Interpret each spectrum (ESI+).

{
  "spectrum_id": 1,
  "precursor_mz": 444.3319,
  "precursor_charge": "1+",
  "ions": [[363.253,100,"C22H35O4+"],[345.242,74,"C22H33O3+"],[377.269,62,"C23H37O4+"],[317.248,33,"C21H33O2+"],[335.258,28,"C21H35O3+"],[349.274,26,"C22H37O3+"],[395.279,25,"C23H39O5+"],[74.097,22],[109.102,17,"C8H13+"],[367.284,16,"C22H39O4+"],[220.983,15],[95.086,15,"C7H11+"],[327.232,14,"C22H31O2+"],[409.296,12,"C24H41O5+"]]
}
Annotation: The ion is C24H46NO6+. (p = 1.00). Retention time: 10.6 min.

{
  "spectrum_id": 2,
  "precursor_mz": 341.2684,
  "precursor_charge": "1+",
  "ions": [[341.267,100,"precursor"],[291.232,92,"C19H31O2+"],[309.243,41,"C19H33O3+"],[83.086,29,"C6H11+"],[263.237,25,"C18H31O+"],[69.071,25,"C5H9+"],[95.086,23,"C7H11+"],[97.102,21,"C7H13+"],[81.071,19,"C6H9+"],[327.253,18],[109.101,17,"C8H13+"],[323.258,16],[135.117,14,"C10H15+"],[107.086,14,"C8H11+"]]
}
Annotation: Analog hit: FA 18:1;O methyl ester | [M+H-H2O]+ | delta +46.0055 | +CH2O2. That gives C20H37O4+. Treat the relationship as a lead only. Retention time: 10.7 min.

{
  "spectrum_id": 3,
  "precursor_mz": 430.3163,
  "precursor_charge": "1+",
  "ions": [[331.227,100,"C21H31O3+"],[363.253,54,"C22H35O4+"],[289.216,30],[321.242,22,"C20H33O3+"],[216.047,17],[303.232,11,"C20H31O2+"],[349.237,11,"C21H33O4+"],[109.102,8,"C8H13+"],[395.280,7,"C23H39O5+"],[247.206,7],[307.227,6],[381.263,6,"C22H37O5+"],[95.086,5,"C7H11+"],[81.070,5,"C6H9+"]]
}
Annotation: C23H44NO6+; most likely C23H40O6 as [M+NH4]+. No structure assigned. (p = 0.97). Retention time: 10.7 min.

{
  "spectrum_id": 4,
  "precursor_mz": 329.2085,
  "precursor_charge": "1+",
  "ions": [[329.209,100,"precursor"],[137.096,11,"C9H13O+"],[95.086,10,"C7H11+"],[297.185,10],[269.190,8,"C19H25O+"],[113.096,8,"C7H13O+"],[109.102,7,"C8H13+"],[169.122,5,"C10H17O2+"],[119.086,5,"C9H11+"],[221.000,5],[201.148,5,"C11H21O3+"],[81.071,5,"C6H9+"],[85.102,5,"C6H13+"],[265.216,4,"C17H29O2+"]]
}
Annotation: The ion is C19H30NaO3+. This ion alone may not settle the call. (p = 0.97). Retention time: 10.7 min.

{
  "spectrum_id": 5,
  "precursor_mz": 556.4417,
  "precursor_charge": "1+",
  "ions": [[89.060,100,"C4H9O2+"],[133.086,66,"C6H13O3+"],[539.415,26,"C28H59O9+"],[71.086,24,"C5H11+"],[177.112,22,"C8H17O4+"],[57.071,21,"C4H9+"],[371.227,18,"C16H35O9+"],[85.102,16,"C6H13+"],[130.086,10],[556.440,9,"precursor"],[257.248,9,"C16H33O2+"],[100.112,7],[117.091,7,"C6H13O2+"],[301.273,6]]
}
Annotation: The ion is C28H62NO9+. (p = 1.00). Retention time: 10.8 min.

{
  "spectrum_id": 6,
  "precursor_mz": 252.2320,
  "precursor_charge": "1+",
  "ions": [[252.232,100,"precursor"],[138.128,45,"C9H16N+"],[121.101,10,"C9H13+"],[114.128,7,"C7H16N+"],[95.086,3,"C7H11+"],[220.989,2],[220.973,2],[69.071,2],[97.102,2],[81.070,1],[221.010,1],[93.070,1],[221.000,1],[109.101,1]]
}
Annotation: The ion is C16H30NO+. (p = 0.99). Retention time: 10.9 min.

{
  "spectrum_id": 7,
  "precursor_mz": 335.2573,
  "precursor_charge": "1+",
  "ions": [[335.257,100,"precursor"],[303.232,99,"C20H31O2+"],[275.237,17,"C19H31O+"],[95.086,11,"C7H11+"],[81.070,10,"C6H9+"],[109.102,9,"C8H13+"],[107.086,9,"C8H11+"],[121.101,7,"C9H13+"],[123.117,7,"C9H15+"],[317.247,6,"C21H33O2+"],[285.221,6],[191.143,5,"C13H19O+"],[135.117,5,"C10H15+"],[67.055,5]]
}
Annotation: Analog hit: 6-Oxocativic acid | CC1=CC(=O)C2C(C)(C)CCCC2(C)C1CCC(C)CC(=O)O | [M+H]+ | delta +14.0157 | +CH2. So [M+H]+ of C21H34O3. The link is tentative. Retention time: 11.0 min.

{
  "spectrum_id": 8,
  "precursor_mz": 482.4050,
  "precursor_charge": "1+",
  "ions": [[89.060,100],[283.175,87,"C12H27O7+"],[133.086,68],[177.112,22],[130.086,8],[239.149,5,"C10H23O6+"],[195.123,4,"C8H19O5+"],[465.382,4],[57.071,3],[71.086,3],[107.071,2],[220.993,2],[87.045,2],[85.102,2]]
}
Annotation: C25H56NO7+; most likely C25H52O7 as [M+NH4]+. No structure assigned. Class: Organooxygen compounds. (p = 0.92). Retention time: 11.0 min.
Possible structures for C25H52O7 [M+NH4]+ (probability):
  CCCCCCCCCCCCCOCCOCCOCCOCCOCCOCCO (0.28)
  CCCCCCCCCCCC(C)OCCOCCOCCOCCOCCOCCO (in silico) (0.06)
  something else (0.66)

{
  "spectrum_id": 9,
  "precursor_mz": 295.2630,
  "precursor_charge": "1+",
  "ions": [[245.226,100,"C18H29+"],[263.237,89,"C18H31O+"],[83.086,70,"C6H11+"],[95.086,65,"C7H11+"],[69.071,63,"C5H9+"],[81.070,62,"C6H9+"],[97.102,53,"C7H13+"],[217.136,52],[109.102,39,"C8H13+"],[133.101,33,"C10H13+"],[123.117,30,"C9H15+"],[161.133,29,"C12H17+"],[147.117,28,"C11H15+"],[295.263,27,"precursor"]]
}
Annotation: The ion is C19H35O2+. Class: Fatty Acyls. (p = 0.98). Retention time: 11.1 min.

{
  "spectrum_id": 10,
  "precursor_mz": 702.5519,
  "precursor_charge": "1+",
  "ions": [[494.493,100,"C32H64NO2+"],[512.504,47,"C32H66NO3+"],[284.295,32,"C18H38NO+"],[228.232,21,"C14H30NO+"],[266.284,19,"C18H36N+"],[302.305,7],[60.045,7,"C2H6NO+"],[95.086,6,"C7H11+"],[476.483,6,"C32H62NO+"],[81.071,4,"C6H9+"],[89.060,4],[109.102,3],[67.055,3],[97.102,2]]
}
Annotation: C39H76NO9+; most likely C39H75NO9 as [M+H]+. No structure assigned. Class: Sphingolipids. (p = 0.85). Retention time: 11.1 min.

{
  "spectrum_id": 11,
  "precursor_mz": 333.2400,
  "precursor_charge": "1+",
  "ions": [[333.240,100,"precursor"],[89.060,18],[151.097,13],[71.086,12,"C5H11+"],[57.071,11,"C4H9+"],[85.102,11,"C6H13+"],[123.117,9,"C9H15+"],[109.102,7,"C8H13+"],[121.102,6,"C9H13+"],[95.086,6,"C7H11+"],[305.247,6],[59.050,6,"C3H7O+"],[137.096,5,"C9H13O+"],[135.117,4,"C10H15+"]]
}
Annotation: The ion is C19H34NaO3+. This ion alone may not settle the call. (p = 0.98). Retention time: 11.2 min.

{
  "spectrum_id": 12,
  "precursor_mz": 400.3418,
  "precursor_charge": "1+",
  "ions": [[333.279,100,"C22H37O2+"],[305.284,60,"C21H37O+"],[369.300,56,"C22H41O4+"],[155.107,41,"C9H15O2+"],[123.117,38,"C9H15+"],[109.102,31,"C8H13+"],[69.071,28,"C5H9+"],[83.086,28,"C6H11+"],[111.117,27,"C8H15+"],[95.086,27,"C7H11+"],[137.096,23,"C9H13O+"],[97.102,23,"C7H13+"],[125.133,22,"C9H17+"],[351.289,19,"C22H39O3+"]]
}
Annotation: The ion is C23H46NO4+. (p = 1.00). Retention time: 11.2 min.

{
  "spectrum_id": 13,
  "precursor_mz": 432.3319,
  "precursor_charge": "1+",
  "ions": [[259.190,100,"C14H27O4+"],[203.128,99,"C10H19O4+"],[217.144,95,"C11H21O4+"],[245.175,90,"C13H25O4+"],[125.096,72,"C8H13O+"],[231.159,63,"C12H23O4+"],[401.290,53,"C22H41O6+"],[139.112,46,"C9H15O+"],[97.102,43,"C7H13+"],[121.101,35,"C9H13+"],[163.148,35,"C12H19+"],[149.133,34,"C11H17+"],[81.070,31,"C6H9+"],[83.086,31,"C6H11+"]]
}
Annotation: The ion is C23H46NO6+. (p = 0.97). Retention time: 11.2 min.

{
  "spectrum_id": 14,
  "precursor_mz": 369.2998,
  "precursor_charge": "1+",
  "ions": [[305.247,100,"C20H33O2+"],[319.263,72,"C21H35O2+"],[69.071,26,"C5H9+"],[95.086,26,"C7H11+"],[277.253,25,"C19H33O+"],[81.070,23,"C6H9+"],[83.086,22,"C6H11+"],[97.102,22,"C7H13+"],[109.102,18,"C8H13+"],[121.101,18,"C9H13+"],[337.273,17,"C21H37O3+"],[259.242,16,"C19H31+"],[149.133,15,"C11H17+"],[135.117,15,"C10H15+"]]
}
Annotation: The ion is C22H41O4+. Class: Fatty Acyls. (p = 1.00). Retention time: 11.3 min.

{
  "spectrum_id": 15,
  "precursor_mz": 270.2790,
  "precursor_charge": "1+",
  "ions": [[270.279,100,"precursor"],[158.154,21,"C9H20NO+"],[214.841,13],[71.086,11,"C5H11+"],[57.071,9,"C4H9+"],[88.076,2,"C4H10NO+"],[69.071,1]]
}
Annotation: C17H36NO+; most likely C17H35NO as [M+H]+. No structure assigned. (p = 0.94). Retention time: 11.3 min.
Possible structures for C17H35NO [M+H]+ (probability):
  N,N-bis(2-ethylhexyl)formamide, CCCCC(CC)CN(C=O)CC(CC)CCCC (0.28)
  N,N-dioctylformamide, CCCCCCCCN(C=O)CCCCCCCC (0.06)
  N-octylnonanamide, CCCCCCCCNC(=O)CCCCCCCC (0.04)
  something else (0.62)

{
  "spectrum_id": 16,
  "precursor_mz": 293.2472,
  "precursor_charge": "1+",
  "ions": [[95.086,100,"C7H11+"],[81.070,92,"C6H9+"],[293.247,70,"precursor"],[67.055,54,"C5H7+"],[109.102,52,"C8H13+"],[123.117,36,"C9H15+"],[137.133,25,"C10H17+"],[243.211,20,"C18H27+"],[261.221,19,"C18H29O+"],[121.101,15,"C9H13+"],[173.132,13],[135.117,13,"C10H15+"],[107.086,12,"C8H11+"],[151.148,11,"C11H19+"]]
}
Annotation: The ion is C19H33O2+. Class: Fatty Acyls. (p = 1.00). Retention time: 11.3 min.

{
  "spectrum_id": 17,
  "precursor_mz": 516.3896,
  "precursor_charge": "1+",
  "ions": [[277.217,100,"C18H29O2+"],[81.070,88,"C6H9+"],[309.243,82,"C19H33O3+"],[109.102,80,"C8H13+"],[95.086,55,"C7H11+"],[74.097,52],[149.133,50,"C11H17+"],[107.086,45,"C8H11+"],[172.133,44,"C9H18NO2+"],[121.101,39,"C9H13+"],[83.086,39,"C6H11+"],[291.232,38],[99.081,33,"C6H11O+"],[135.117,31,"C10H15+"]]
}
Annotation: The ion is C28H54NO7+. (p = 0.91). Retention time: 11.3 min.

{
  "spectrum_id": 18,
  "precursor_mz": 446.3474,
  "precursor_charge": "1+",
  "ions": [[203.128,100,"C10H19O4+"],[216.883,60],[125.096,48,"C8H13O+"],[83.086,35,"C6H11+"],[189.112,33,"C9H17O4+"],[273.206,28,"C15H29O4+"],[97.102,27,"C7H13+"],[95.086,22,"C7H11+"],[287.221,21],[121.101,20,"C9H13+"],[81.071,19,"C6H9+"],[111.081,17,"C7H11O+"],[305.248,17],[69.071,16,"C5H9+"]]
}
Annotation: C24H48NO6+; most likely C24H44O6 as [M+NH4]+. No structure assigned. Class: Fatty Acyls. (p = 0.94). Retention time: 11.4 min.
Possible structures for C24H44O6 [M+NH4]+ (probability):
  O=C(O)CCCCCCCCCCCCCOC(=O)CCCCCCCCC(=O)O (in silico) (0.12)
  something else (0.88)

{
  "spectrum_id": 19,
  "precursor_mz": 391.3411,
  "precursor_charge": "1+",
  "ions": [[71.086,100,"C5H11+"],[89.060,90],[85.102,79,"C6H13+"],[57.071,78,"C4H9+"],[195.123,71,"C8H19O5+"],[59.050,46,"C3H7O+"],[133.086,42],[216.125,38],[216.138,29],[117.091,18,"C6H13O2+"],[149.024,15],[99.117,12,"C7H15+"],[95.086,11,"C7H11+"],[83.086,11,"C6H11+"]]
}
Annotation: C22H47O5+; most likely C22H46O5 as [M+H]+. No structure assigned. (p = 0.93). Retention time: 11.4 min.
Possible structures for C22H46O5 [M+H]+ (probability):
  2-[2-[2-(2-tetradecoxyethoxy)ethoxy]ethoxy]ethanol, CCCCCCCCCCCCCCOCCOCCOCCOCCO (0.59)
  something else (0.41)

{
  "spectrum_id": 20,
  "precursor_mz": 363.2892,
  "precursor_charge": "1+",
  "ions": [[331.263,100,"C22H35O2+"],[303.268,20,"C21H35O+"],[363.289,15,"precursor"],[191.143,6,"C13H19O+"],[133.101,3],[135.117,3],[175.148,3],[95.085,3],[179.143,2],[119.086,2],[81.070,2],[69.070,2],[121.101,2],[107.086,2]]
}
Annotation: The ion is C23H39O3+. (p = 1.00). Retention time: 11.5 min.

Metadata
Source given for the study: environmental samples
Run details: material: algae extract 15% in marine DOM; method: laboratory 8; extract: PPL solid-phase extraction
Study: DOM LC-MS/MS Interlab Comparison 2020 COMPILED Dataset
